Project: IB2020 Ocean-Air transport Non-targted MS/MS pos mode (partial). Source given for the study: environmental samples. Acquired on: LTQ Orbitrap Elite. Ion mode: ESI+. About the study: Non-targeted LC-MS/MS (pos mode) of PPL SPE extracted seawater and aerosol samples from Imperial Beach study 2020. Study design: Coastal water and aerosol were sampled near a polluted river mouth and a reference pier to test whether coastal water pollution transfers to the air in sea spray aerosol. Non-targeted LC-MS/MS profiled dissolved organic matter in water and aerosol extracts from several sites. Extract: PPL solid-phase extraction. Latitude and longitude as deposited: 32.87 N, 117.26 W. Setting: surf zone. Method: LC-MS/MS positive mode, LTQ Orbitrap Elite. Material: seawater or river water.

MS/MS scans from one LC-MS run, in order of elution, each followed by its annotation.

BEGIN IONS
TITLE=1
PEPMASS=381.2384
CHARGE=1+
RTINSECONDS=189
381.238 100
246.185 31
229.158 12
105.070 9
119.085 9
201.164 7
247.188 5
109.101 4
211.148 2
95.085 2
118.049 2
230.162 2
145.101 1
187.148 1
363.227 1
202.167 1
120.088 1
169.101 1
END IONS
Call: C20H33N2O5+ fits the precursor and fragments; [M+H]+ of C20H32N2O5. Structure not assigned.
Peak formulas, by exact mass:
  381.238: C20H33N2O5+ (precursor)
  246.185: C16H24NO+
  229.158: C16H21O+
  201.164: C15H21+
  119.085: C9H11+
  118.049: C4H8NO3+
  109.101: C8H13+
  105.070: C8H9+
  95.085: C7H11+

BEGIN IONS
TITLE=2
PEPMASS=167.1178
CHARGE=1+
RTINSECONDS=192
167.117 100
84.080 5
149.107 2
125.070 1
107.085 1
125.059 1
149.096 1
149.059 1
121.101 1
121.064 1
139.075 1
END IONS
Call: Ion C9H15N2O+, likely [M+H]+ of C9H14N2O; structure open.
Peak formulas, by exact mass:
  167.117: C9H15N2O+ (precursor)
  149.107: C9H13N2+ (H2O lost)
  125.070: C6H9N2O+ (C3H6 lost)
  121.064: C8H9O+ (CH6N2 lost)
  107.085: C8H11+ (CH4N2O lost)
  84.080: C5H10N+ (C4H5NO lost)

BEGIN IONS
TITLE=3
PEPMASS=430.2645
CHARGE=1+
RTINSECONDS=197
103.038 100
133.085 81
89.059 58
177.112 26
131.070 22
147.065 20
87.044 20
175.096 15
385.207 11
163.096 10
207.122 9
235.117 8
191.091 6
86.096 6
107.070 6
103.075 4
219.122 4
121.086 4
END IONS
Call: Ion C18H40NO10+, likely [M+NH4]+ of C18H36O10; structure open.
Candidates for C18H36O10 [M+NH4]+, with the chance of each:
  CCOC(=O)COCCOCCOCCOCCOCCOCCOCCO (0.35)
  COC(=O)CCOCCOCCOCCOCCOCCOCCOCCO (0.13)
  other (0.52)
Peak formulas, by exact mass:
  235.117: C10H19O6+
  219.122: C10H19O5+
  207.122: C9H19O5+
  191.091: C8H15O5+
  177.112: C8H17O4+
  175.096: C8H15O4+
  163.096: C7H15O4+
  147.065: C6H11O4+
  133.085: C6H13O3+
  131.070: C6H11O3+
  107.070: C4H11O3+
  103.075: C5H11O2+
  103.038: C4H7O3+
  89.059: C4H9O2+
  87.044: C4H7O2+

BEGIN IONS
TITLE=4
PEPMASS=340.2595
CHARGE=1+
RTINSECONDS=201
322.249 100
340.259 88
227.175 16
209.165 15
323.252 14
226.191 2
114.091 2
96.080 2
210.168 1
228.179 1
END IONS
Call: The ion is C18H34N3O3+.
Peak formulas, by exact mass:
  340.259: C18H34N3O3+ (precursor)
  322.249: C18H32N3O2+ (H2O lost)
  227.175: C12H23N2O2+
  209.165: C12H21N2O+

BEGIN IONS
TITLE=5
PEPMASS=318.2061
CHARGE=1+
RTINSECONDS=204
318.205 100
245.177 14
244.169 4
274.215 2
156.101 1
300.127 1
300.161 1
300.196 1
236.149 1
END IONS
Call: The ion is C19H28NO3+.
Peak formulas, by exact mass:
  318.205: C19H28NO3+ (precursor)
  274.215: C18H28NO+ (CO2 lost)
  245.177: C16H23NO+•
  244.169: C16H22NO+ (C3H6O2 lost)
  156.101: C8H14NO2+

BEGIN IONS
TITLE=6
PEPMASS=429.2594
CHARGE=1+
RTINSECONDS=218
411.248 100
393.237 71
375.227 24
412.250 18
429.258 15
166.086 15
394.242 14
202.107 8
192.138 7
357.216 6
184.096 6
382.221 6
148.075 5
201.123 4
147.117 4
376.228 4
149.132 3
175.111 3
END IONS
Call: Ion C21H37N2O7+, likely [M+H]+ of C21H36N2O7; structure open.
Peak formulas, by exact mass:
  429.258: C21H37N2O7+ (precursor)
  411.248: C21H35N2O6+ (H2O lost)
  393.237: C21H33N2O5+ (2 H2O lost)
  382.221: C20H32NO6+ (CH5NO lost)
  375.227: C21H31N2O4+ (3 H2O lost)
  357.216: C21H29N2O3+ (H8O4 lost)
  202.107: C9H16NO4+
  201.123: C9H17N2O3+
  192.138: C12H18NO+
  184.096: C9H14NO3+
  166.086: C9H12NO2+
  148.075: C9H10NO+
  147.117: C11H15+

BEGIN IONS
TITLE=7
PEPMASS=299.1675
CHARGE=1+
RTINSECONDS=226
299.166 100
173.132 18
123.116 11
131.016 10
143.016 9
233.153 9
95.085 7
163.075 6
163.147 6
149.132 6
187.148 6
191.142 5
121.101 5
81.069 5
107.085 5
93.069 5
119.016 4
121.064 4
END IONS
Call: Ion formula probably C16H27O3S+.
Peak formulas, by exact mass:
  299.166: C16H27O3S+ (precursor)
  233.153: C15H21O2+ (CH6OS lost)
  191.142: C13H19O+
  187.148: C14H19+
  173.132: C13H17+
  163.147: C12H19+
  163.075: C10H11O2+
  149.132: C11H17+
  143.016: C6H7O2S+
  131.016: C5H7O2S+
  123.116: C9H15+
  121.101: C9H13+
  121.064: C8H9O+
  119.016: C4H7O2S+
  107.085: C8H11+
  95.085: C7H11+
  93.069: C7H9+
  81.069: C6H9+

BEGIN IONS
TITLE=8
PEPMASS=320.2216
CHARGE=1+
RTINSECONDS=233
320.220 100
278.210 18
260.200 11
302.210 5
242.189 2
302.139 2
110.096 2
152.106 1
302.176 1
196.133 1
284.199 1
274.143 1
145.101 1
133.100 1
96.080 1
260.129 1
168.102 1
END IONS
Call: The ion is C19H30NO3+.
Peak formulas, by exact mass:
  320.220: C19H30NO3+ (precursor)
  302.210: C19H28NO2+ (H2O lost)
  284.199: C19H26NO+ (2 H2O lost)
  278.210: C17H28NO2+ (C2H2O lost)
  260.200: C17H26NO+ (C2H4O2 lost)
  242.189: C17H24N+ (C2H6O3 lost)
  196.133: C11H18NO2+
  152.106: C9H14NO+
  110.096: C7H12N+

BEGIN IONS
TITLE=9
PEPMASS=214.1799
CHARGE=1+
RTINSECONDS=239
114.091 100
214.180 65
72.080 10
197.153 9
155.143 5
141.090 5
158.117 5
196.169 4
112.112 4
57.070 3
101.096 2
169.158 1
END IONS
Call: The ion is C12H24NO2+.
Peak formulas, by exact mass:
  214.180: C12H24NO2+ (precursor)
  197.153: C12H21O2+ (NH3 lost)
  196.169: C12H22NO+ (H2O lost)
  158.117: C8H16NO2+ (C4H8 lost)
  155.143: C10H19O+ (C2H5NO lost)
  141.090: C8H13O2+ (C4H11N lost)
  114.091: C6H12NO+
  72.080: C4H10N+

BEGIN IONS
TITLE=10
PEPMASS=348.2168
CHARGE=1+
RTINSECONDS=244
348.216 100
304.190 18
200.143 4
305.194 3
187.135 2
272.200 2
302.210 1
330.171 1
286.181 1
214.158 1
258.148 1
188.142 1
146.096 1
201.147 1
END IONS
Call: Ion C20H30NO4+, likely [M+H]+ of C20H29NO4; structure open.
Peak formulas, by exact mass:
  348.216: C20H30NO4+ (precursor)
  304.190: C18H26NO3+ (C2H4O lost)
  302.210: C19H28NO2+ (CH2O2 lost)
  272.200: C18H26NO+ (C2H4O3 lost)
  258.148: C16H20NO2+ (C4H10O2 lost)
  214.158: C15H20N+
  200.143: C14H18N+
  188.142: C13H18N+
  187.135: C13H17N+•

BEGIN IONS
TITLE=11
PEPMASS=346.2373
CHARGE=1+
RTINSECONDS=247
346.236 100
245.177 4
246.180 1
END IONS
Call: The ion is C21H32NO3+.
Peak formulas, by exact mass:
  346.236: C21H32NO3+ (precursor)
  245.177: C16H23NO+•

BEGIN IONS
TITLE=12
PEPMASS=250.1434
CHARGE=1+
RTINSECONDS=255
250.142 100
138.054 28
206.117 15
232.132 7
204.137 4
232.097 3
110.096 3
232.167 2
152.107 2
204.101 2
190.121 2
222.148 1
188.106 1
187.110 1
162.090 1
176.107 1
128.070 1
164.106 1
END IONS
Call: The ion is C14H20NO3+.
Peak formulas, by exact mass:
  250.142: C14H20NO3+ (precursor)
  232.132: C14H18NO2+ (H2O lost)
  222.148: C13H20NO2+ (CO lost)
  206.117: C12H16NO2+ (C2H4O lost)
  204.137: C13H18NO+ (CH2O2 lost)
  204.101: C12H14NO2+ (C2H6O lost)
  190.121: C12H16NO+ (C2H4O2 lost)
  188.106: C12H14NO+ (C2H6O2 lost)
  152.107: C9H14NO+ (C5H6O2 lost)
  138.054: C7H8NO2+
  110.096: C7H12N+

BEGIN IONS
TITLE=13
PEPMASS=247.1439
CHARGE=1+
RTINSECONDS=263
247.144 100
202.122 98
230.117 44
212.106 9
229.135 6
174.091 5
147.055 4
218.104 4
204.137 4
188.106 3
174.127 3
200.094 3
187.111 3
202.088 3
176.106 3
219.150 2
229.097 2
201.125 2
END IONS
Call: The ion is C14H19N2O2+.
Peak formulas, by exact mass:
  247.144: C14H19N2O2+ (precursor)
  230.117: C14H16NO2+ (NH3 lost)
  212.106: C14H14NO+ (H2O + NH3 lost)
  202.122: C13H16NO+ (CH3NO lost)
  174.091: C11H12NO+ (C3H7NO lost)
  147.055: C8H7N2O+

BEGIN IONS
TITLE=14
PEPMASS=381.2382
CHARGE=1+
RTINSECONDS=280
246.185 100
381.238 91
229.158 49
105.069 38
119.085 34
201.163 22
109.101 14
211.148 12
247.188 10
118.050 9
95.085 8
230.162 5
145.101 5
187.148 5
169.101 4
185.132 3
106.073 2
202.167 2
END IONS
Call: Formula only (level 4): C20H32N2O5, [M+H]+.
Peak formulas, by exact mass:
  381.238: C20H33N2O5+ (precursor)
  246.185: C16H24NO+
  229.158: C16H21O+
  201.163: C15H21+
  187.148: C14H19+
  145.101: C11H13+
  119.085: C9H11+
  118.050: C4H8NO3+
  109.101: C8H13+
  105.069: C8H9+
  95.085: C7H11+

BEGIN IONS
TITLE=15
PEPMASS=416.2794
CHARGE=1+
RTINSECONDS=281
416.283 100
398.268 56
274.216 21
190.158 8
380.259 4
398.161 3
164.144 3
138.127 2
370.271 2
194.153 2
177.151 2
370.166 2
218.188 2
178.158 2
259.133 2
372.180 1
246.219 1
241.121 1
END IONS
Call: No annotation.

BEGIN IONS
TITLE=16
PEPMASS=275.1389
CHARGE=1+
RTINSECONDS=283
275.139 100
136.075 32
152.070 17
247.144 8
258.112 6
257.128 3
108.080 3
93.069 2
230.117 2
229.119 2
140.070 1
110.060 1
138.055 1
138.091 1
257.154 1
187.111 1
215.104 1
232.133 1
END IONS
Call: Ion C15H19N2O3+, likely [M+H]+ of C15H18N2O3; structure open.
Peak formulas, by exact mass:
  275.139: C15H19N2O3+ (precursor)
  258.112: C15H16NO3+ (NH3 lost)
  257.128: C15H17N2O2+ (H2O lost)
  230.117: C14H16NO2+ (CH3NO lost)
  152.070: C8H10NO2+
  140.070: C7H10NO2+
  136.075: C8H10NO+
  110.060: C6H8NO+
  108.080: C7H10N+
  93.069: C7H9+

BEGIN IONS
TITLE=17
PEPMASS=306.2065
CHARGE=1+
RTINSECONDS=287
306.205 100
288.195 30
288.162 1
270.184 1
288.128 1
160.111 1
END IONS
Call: Ion C18H28NO3+, likely [M+H]+ of C18H27NO3; structure open.
Candidates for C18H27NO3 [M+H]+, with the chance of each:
  Preubetain E, CN1C(CCCCCC(=O)O)CC(O)C1Cc1ccccc1 (0.10)
  CCCCCC(O)C=CCNC(Cc1ccccc1)C(=O)O (0.03)
  CC(CCC(=O)O)C1CCC2C3CCC(=O)NC3=CCC12C (0.03)
  other (0.84)
Peak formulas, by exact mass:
  306.205: C18H28NO3+ (precursor)
  288.195: C18H26NO2+ (H2O lost)

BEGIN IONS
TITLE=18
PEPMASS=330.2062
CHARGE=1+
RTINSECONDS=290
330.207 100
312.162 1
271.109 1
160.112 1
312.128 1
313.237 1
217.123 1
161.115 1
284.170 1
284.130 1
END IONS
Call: Unknown.

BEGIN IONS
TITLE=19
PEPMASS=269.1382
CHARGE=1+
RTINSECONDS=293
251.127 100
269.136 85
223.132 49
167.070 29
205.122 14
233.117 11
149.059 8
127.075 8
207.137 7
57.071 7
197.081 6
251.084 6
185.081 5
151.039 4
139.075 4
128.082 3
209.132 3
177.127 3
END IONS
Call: Ion C14H21O5+, likely [M+H]+ of C14H20O5; structure open.
Peak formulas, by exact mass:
  269.136: C14H21O5+ (precursor)
  251.127: C14H19O4+ (H2O lost)
  233.117: C14H17O3+ (2 H2O lost)
  223.132: C13H19O3+ (CH2O2 lost)
  207.137: C13H19O2+ (CH2O3 lost)
  205.122: C13H17O2+ (CH2O2 + H2O lost)
  197.081: C10H13O4+ (C4H8O lost)
  185.081: C9H13O4+ (C5H8O lost)
  167.070: C9H11O3+
  151.039: C8H7O3+
  149.059: C9H9O2+
  127.075: C7H11O2+
  57.071: C4H9+

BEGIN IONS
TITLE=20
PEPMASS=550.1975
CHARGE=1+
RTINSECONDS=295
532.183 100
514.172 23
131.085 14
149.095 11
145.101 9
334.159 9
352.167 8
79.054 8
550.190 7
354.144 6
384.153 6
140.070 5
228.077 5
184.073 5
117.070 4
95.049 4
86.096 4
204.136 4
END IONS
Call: Ion C22H26F2N9O6+; neutral C22H25F2N9O6, RDBE 14; structure open.
Peak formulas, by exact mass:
  550.190: C22H26F2N9O6+ (precursor)
  532.183: C22H24F2N9O5+ (H2O lost)
  514.172: C22H22F2N9O4+ (2 H2O lost)
  149.095: C10H13O+
  117.070: C9H9+
  95.049: C6H7O+
  86.096: C5H12N+
  79.054: C6H7+

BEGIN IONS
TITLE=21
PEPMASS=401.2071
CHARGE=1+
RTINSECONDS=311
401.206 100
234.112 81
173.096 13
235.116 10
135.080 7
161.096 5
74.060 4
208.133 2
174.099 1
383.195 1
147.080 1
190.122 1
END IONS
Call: Ion C22H29N2O5+, likely [M+H]+ of C22H28N2O5; structure open.
Candidates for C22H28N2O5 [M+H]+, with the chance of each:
  CC(Cc1ccc(OCC2CNC(=O)O2)cc1)NCC(O)COc1ccccc1 (in silico) (0.20)
  other (0.80)
Peak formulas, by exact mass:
  401.206: C22H29N2O5+ (precursor)
  234.112: C13H16NO3+
  173.096: C12H13O+
  161.096: C11H13O+
  135.080: C9H11O+
  74.060: C3H8NO+

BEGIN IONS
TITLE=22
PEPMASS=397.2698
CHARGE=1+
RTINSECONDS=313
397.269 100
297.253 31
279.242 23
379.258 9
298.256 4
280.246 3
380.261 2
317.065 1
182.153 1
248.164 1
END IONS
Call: Ion formula probably C21H37N2O5+.
Peak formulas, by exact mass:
  397.269: C21H37N2O5+ (precursor)
  379.258: C21H35N2O4+ (H2O lost)
  297.253: C17H33N2O2+
  279.242: C17H31N2O+

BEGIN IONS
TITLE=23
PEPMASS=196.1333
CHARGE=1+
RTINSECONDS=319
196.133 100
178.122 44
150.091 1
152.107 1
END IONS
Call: The ion is C11H18NO2+.
Peak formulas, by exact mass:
  196.133: C11H18NO2+ (precursor)
  178.122: C11H16NO+ (H2O lost)

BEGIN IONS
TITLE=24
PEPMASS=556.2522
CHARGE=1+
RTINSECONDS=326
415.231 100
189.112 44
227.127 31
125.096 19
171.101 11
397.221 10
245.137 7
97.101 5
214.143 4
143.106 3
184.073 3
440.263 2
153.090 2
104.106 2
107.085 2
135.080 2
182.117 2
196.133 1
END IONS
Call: The ion is C23H43NO12P+.
Peak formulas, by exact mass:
  415.231: C21H35O8+
  397.221: C21H33O7+
  245.137: C12H21O5+
  227.127: C12H19O4+
  189.112: C9H17O4+
  171.101: C9H15O3+
  125.096: C8H13O+
  97.101: C7H13+

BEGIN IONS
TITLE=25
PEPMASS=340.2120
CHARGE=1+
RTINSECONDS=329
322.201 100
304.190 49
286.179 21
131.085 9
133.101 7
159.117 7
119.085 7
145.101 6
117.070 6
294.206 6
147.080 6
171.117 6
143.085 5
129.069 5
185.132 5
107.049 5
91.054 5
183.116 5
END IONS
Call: Ion C18H30NO5+, likely [M+H]+ of C18H29NO5; structure open.
Peak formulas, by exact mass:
  322.201: C18H28NO4+ (H2O lost)
  304.190: C18H26NO3+ (2 H2O lost)
  294.206: C17H28NO3+ (CH2O2 lost)
  286.179: C18H24NO2+ (3 H2O lost)
  185.132: C14H17+
  183.116: C14H15+
  171.117: C13H15+
  159.117: C12H15+
  147.080: C10H11O+
  145.101: C11H13+
  143.085: C11H11+
  133.101: C10H13+
  131.085: C10H11+
  129.069: C10H9+
  119.085: C9H11+
  117.070: C9H9+
  107.049: C7H7O+
  91.054: C7H7+

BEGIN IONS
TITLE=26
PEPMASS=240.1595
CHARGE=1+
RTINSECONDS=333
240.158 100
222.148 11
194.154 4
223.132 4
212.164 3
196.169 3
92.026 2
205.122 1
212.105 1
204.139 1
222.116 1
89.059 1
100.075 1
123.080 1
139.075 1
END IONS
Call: The ion is C13H22NO3+.
Peak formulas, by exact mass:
  240.158: C13H22NO3+ (precursor)
  223.132: C13H19O3+ (NH3 lost)
  222.148: C13H20NO2+ (H2O lost)
  212.164: C12H22NO2+ (CO lost)
  205.122: C13H17O2+ (H2O + NH3 lost)
  196.169: C12H22NO+ (CO2 lost)
  194.154: C12H20NO+ (CH2O2 lost)
  139.075: C8H11O2+
  123.080: C8H11O+
  100.075: C5H10NO+
  92.026: C6H4O+•

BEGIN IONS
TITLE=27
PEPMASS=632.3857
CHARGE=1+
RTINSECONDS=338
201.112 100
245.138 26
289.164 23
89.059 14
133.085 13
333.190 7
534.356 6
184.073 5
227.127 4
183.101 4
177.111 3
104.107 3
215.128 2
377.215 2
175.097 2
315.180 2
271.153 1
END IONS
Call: Ion C28H58NO14+, likely [M+NH4]+ of C28H54O14; structure open.
Candidates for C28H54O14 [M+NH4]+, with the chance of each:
  O=C(CCCCCCC(=O)OCCOCCOCCOCCOCCO)OCCOCCOCCOCCOCCO (in silico) (0.13)
  O=C(O)CCCCCCC(=O)OCCOCCOCCOCCOCCOCCOCCOCCOCCOCCO (in silico) (0.06)
  other (0.81)
Peak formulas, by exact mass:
  333.190: C16H29O7+
  289.164: C14H25O6+
  245.138: C12H21O5+
  227.127: C12H19O4+
  201.112: C10H17O4+
  183.101: C10H15O3+
  133.085: C6H13O3+
  89.059: C4H9O2+

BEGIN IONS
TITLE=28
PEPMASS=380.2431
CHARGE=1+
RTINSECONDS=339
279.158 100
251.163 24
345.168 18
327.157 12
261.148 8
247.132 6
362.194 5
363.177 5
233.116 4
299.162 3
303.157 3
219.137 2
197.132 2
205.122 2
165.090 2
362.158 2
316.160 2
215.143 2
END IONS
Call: Formula C21H33NO5 ([M+H]+), rings plus double bonds: 6. No structure assigned.
Peak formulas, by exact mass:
  279.158: C16H23O4+
  251.163: C15H23O3+
  247.132: C15H19O3+

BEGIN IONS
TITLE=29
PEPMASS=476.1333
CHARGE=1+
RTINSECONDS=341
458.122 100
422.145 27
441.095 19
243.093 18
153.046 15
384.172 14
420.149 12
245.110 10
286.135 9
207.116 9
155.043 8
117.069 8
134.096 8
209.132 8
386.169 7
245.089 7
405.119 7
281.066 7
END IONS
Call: Formula only (level 4): C27H20ClF2N3O, [M+H]+.
Peak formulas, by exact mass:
  458.122: C27H19ClF2N3+ (H2O lost)
  441.095: C27H16ClF2N2+ (H2O + NH3 lost)
  422.145: C27H18F2N3+ (H3ClO lost)
  405.119: C26H20ClF2+ (CHN3O lost)
  155.043: C6H10ClF2+
  134.096: C9H12N+
  117.069: C9H9+
